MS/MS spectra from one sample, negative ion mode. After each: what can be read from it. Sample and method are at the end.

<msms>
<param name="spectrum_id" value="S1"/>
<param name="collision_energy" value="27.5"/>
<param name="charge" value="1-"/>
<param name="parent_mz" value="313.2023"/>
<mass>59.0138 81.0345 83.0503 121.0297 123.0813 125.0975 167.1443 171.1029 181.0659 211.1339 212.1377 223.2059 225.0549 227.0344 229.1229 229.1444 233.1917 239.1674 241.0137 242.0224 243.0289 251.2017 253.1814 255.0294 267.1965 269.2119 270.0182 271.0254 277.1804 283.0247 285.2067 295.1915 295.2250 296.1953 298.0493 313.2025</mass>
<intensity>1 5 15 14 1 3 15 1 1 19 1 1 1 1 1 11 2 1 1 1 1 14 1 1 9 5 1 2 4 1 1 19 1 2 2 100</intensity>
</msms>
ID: Losses: H2O (water) to 295.1915. C17H30O5, [M-H]-: O=C(O)CCCCCCCCCCC(=O)CCCCC(=O)O or an isomer (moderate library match). The spectrum does not place double bonds or branches. (Lipids and lipid-like molecules > Fatty Acyls). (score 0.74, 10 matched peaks).

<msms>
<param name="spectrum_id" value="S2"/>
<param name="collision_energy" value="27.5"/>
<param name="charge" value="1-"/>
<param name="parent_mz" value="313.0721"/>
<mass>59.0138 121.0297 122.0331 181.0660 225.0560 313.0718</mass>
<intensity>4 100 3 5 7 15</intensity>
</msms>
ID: Main product ions: 225.0560 C14H9O3-, 181.0660 C13H9O-, 121.0297 C7H5O2-. Ion C17H13O6-, likely [M-H]- of C17H14O6; structure open. Estimated probability 0.98.

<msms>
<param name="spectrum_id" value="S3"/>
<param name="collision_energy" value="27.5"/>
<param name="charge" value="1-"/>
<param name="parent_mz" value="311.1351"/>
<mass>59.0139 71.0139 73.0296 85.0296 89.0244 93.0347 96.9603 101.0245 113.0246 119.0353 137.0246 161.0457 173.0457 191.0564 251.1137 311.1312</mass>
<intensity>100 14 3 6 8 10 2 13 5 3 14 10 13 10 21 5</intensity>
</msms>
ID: Composition C12H23O9-; not identified further. Estimated probability 1.00.

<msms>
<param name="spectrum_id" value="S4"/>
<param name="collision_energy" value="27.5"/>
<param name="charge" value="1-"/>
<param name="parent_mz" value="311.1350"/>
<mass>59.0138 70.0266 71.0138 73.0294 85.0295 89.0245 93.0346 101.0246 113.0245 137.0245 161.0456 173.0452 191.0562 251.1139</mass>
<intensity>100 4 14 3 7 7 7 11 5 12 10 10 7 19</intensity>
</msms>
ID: Peaks explained: 251.1139 C10H19O7-, 137.0245 C7H5O3-, 71.0138 C3H3O2-, 59.0138 C2H3O2-. Composition C12H23O9-; not identified further. Estimated probability 1.00.

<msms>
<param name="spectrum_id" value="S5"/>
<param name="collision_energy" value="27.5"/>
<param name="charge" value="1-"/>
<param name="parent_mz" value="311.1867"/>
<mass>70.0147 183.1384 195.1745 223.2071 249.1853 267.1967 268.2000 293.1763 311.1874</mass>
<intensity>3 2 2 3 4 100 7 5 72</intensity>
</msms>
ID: Fragment formulas: 293.1763 C17H25O4-, 267.1967 C16H27O3-. Ion C17H27O5-, likely [M-H]- of C17H28O5; structure open. Estimated probability 0.96.
Possible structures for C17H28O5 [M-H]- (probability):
- 0.35 11-(2-hydroxy-3,4-dimethyl-5-oxofuran-2-yl)undecanoic acid, CC1=C(C)C(O)(CCCCCCCCCCC(=O)O)OC1=O
- 0.65 other

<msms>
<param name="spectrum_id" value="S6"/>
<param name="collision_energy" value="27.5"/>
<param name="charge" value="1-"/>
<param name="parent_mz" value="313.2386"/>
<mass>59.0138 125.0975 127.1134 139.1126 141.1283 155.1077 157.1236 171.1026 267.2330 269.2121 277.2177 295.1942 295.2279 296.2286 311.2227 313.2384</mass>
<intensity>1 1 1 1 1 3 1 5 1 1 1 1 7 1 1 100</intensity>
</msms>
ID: Assigned ions: 295.2279 C18H31O3-, 171.1026 C9H15O3-. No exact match. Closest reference: FA 18:2;O ([M-H]- 295.2279), shifted by +18.0106 (+H2O). That gives C18H33O4-. The scaffold is a hypothesis. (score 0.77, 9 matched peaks).

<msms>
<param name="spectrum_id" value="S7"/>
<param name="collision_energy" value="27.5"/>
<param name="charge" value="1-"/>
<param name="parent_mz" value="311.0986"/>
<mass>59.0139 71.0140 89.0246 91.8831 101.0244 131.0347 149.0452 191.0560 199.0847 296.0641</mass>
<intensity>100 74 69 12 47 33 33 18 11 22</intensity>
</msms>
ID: Assigned ions: 89.0246 C3H5O3-, 71.0140 C3H3O2-, 59.0139 C2H3O2-. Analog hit: Melibiose | OCC1OC(OCC2OC(O)C(O)C(O)C2O)C(O)C(O)C1O | [M-H]- | delta -30.0106 | -CH2O. Likely C11H20O10, observed as [M-H]-. The formula is firmer than the structure. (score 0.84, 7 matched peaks).

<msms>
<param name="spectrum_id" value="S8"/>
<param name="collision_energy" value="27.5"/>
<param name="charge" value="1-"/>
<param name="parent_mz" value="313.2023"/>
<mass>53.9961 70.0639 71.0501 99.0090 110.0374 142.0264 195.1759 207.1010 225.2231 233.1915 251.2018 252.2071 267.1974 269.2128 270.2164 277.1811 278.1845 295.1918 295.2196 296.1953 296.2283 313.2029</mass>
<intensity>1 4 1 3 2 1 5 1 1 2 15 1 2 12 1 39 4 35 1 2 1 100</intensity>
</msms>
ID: Fragments: 295.1918 C17H27O4-, 277.1811 C17H25O3-, 251.2018 C16H27O2-. Composition C17H29O5-; not identified further. Estimated probability 1.00.

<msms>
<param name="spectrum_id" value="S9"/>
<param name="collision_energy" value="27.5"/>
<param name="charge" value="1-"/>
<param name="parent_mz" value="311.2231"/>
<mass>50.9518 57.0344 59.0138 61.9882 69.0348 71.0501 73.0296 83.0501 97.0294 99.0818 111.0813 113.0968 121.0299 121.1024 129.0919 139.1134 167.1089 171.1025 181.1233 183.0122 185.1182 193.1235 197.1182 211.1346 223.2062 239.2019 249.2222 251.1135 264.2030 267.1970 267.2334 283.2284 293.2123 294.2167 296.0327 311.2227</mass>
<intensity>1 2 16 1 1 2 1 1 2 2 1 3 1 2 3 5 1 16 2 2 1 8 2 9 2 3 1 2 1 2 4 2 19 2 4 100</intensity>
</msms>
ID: Peaks explained: 293.2123 C18H29O3-, 211.1346 C12H19O3-, 193.1235 C12H17O2-, 171.1025 C9H15O3-, 139.1134 C9H15O-, 59.0138 C2H3O2-. Composition C18H31O4-; not identified further. Estimated probability 1.00.

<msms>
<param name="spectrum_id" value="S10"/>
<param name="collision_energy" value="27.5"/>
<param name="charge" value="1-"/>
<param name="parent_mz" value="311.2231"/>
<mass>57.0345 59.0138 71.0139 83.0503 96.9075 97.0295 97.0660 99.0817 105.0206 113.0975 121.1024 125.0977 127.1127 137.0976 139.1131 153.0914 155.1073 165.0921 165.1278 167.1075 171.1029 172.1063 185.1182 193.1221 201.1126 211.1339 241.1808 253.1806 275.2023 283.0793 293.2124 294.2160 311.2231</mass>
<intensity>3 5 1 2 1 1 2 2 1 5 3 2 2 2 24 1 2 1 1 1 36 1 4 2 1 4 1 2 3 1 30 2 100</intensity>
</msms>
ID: Main product ions: 293.2124 C18H29O3-, 171.1029 C9H15O3-, 139.1131 C9H15O-, 59.0138 C2H3O2-. Composition C18H31O4-; not identified further. Class: Fatty Acyls. Estimated probability 1.00.

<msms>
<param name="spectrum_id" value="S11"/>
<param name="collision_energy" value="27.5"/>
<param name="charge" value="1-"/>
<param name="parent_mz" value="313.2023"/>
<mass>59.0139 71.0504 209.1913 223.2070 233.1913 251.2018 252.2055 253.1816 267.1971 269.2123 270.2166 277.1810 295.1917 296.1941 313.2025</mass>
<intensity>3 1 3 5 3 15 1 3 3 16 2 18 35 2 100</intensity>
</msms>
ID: Assigned ions: 295.1917 C17H27O4-, 277.1810 C17H25O3-, 269.2123 C16H29O3-, 251.2018 C16H27O2-. Composition C17H29O5-; not identified further. Estimated probability 1.00.

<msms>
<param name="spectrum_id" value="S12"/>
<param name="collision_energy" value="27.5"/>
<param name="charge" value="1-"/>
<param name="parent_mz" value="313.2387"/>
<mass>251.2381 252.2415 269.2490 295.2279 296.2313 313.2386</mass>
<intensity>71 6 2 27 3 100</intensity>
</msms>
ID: Assigned ions: 295.2279 C18H31O3-, 251.2381 C17H31O-. Composition C18H33O4-; not identified further. Class: Fatty Acyls. Estimated probability 1.00.

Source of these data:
Organism listed for the study: Ilex latifolia
Mass spectrometer: Q Exactive
Title: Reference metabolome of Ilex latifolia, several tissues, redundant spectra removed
